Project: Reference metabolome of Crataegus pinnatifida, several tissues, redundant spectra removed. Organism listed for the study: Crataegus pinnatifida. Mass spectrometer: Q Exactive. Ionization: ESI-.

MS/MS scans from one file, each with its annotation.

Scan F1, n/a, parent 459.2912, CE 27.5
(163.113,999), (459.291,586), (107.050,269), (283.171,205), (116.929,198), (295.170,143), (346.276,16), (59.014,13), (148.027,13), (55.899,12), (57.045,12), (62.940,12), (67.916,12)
Ion C31H39O3-, likely [M-H]- of C31H40O3; structure open. Likely class: Benzene and substituted derivatives.
Chance of each structure for C31H40O3 [M-H]-: Cc1cc(Cc2cc(C)cc(C(C)(C)C)c2O)c(O)c(Cc2cc(C)cc(C(C)(C)C)c2O)c1 (48%) | CCCCc1cc(C)cc(Cc2cc(C)cc(Cc3cc(C)cc(CCCC)c3O)c2O)c1O (5%) | other (47%)
Assigned peaks: 459.291: C31H39O3- precursor | 295.170: C20H23O2- | 283.171: C19H23O2- | 163.113: C11H15O- | 107.050: C7H7O-

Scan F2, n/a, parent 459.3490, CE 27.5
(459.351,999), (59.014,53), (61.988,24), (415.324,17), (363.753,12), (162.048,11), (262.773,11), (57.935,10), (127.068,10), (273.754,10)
No annotation.

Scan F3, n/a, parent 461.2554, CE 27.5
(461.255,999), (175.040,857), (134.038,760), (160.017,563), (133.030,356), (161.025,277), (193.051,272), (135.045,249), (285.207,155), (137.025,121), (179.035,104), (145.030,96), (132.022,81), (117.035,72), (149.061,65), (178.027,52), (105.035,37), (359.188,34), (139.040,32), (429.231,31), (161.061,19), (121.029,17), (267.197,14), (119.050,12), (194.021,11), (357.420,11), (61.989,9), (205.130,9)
Ion C26H37O7-, likely [M-H]- of C26H38O7; structure open. Likely class: Cinnamic acids and derivatives.
Assigned peaks: 461.255: C26H37O7- precursor | 285.207: C16H29O4- | 193.051: C10H9O4- | 179.035: C9H7O4- | 175.040: C10H7O3- | 161.025: C9H5O3- | 149.061: C9H9O2- | 145.030: C9H5O2- | 137.025: C7H5O3- | 135.045: C8H7O2- | 134.038: C8H6O2-• | 133.030: C8H5O2- | 117.035: C8H5O- | 105.035: C7H5O-

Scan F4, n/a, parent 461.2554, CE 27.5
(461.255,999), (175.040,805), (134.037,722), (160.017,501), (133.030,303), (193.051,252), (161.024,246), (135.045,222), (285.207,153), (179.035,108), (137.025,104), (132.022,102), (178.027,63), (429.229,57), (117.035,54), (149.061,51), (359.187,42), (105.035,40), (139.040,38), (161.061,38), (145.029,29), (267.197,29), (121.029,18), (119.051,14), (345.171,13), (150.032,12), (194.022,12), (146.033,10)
Ion C26H37O7-, likely [M-H]- of C26H38O7; structure open. Likely class: Cinnamic acids and derivatives.
Assigned peaks: 461.255: C26H37O7- precursor | 429.229: C25H33O6- | 359.187: C21H27O5- | 285.207: C16H29O4- | 193.051: C10H9O4- | 179.035: C9H7O4- | 175.040: C10H7O3- | 161.061: C10H9O2- | 161.024: C9H5O3- | 149.061: C9H9O2- | 139.040: C7H7O3- | 137.025: C7H5O3- | 135.045: C8H7O2- | 134.037: C8H6O2-• | 133.030: C8H5O2- | 117.035: C8H5O- | 105.035: C7H5O-

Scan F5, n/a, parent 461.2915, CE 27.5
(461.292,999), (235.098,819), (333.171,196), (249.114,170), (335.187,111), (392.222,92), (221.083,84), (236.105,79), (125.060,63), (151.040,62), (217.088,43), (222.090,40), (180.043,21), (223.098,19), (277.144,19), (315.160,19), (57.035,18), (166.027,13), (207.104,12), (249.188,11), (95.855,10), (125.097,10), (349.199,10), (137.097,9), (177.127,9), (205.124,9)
Ion C27H41O6-, likely [M-H]- of C27H42O6; structure open.
Chance of each structure for C27H42O6 [M-H]-: CCC(C)C(=O)C1=C(O)C(CC2C(C(C)(C)O)CCC2(C)O)=C(O)C(C)(CC=C(C)C)C1=O (in silico) (12%) | CC(C)=CCC1(C)C(=O)C(C(=O)CC(C)C)=C(O)C(CC2C(C(C)(C)O)CCC2(C)O)=C1O (in silico) (3%) | CCC(C)C(=O)C1=C(O)C(C)=C2OC(C(C)(O)CCCC(C)(C)O)CC2(CC=C(C)C)C1=O (in silico) (3%) | other (82%)
Assigned peaks: 461.292: C27H41O6- precursor | 392.222: C22H32O6-• | 335.187: C19H27O5- | 333.171: C19H25O5- | 249.114: C14H17O4- | 235.098: C13H15O4- | 221.083: C12H13O4- | 217.088: C13H13O3- | 151.040: C8H7O3- | 125.060: C7H9O2-
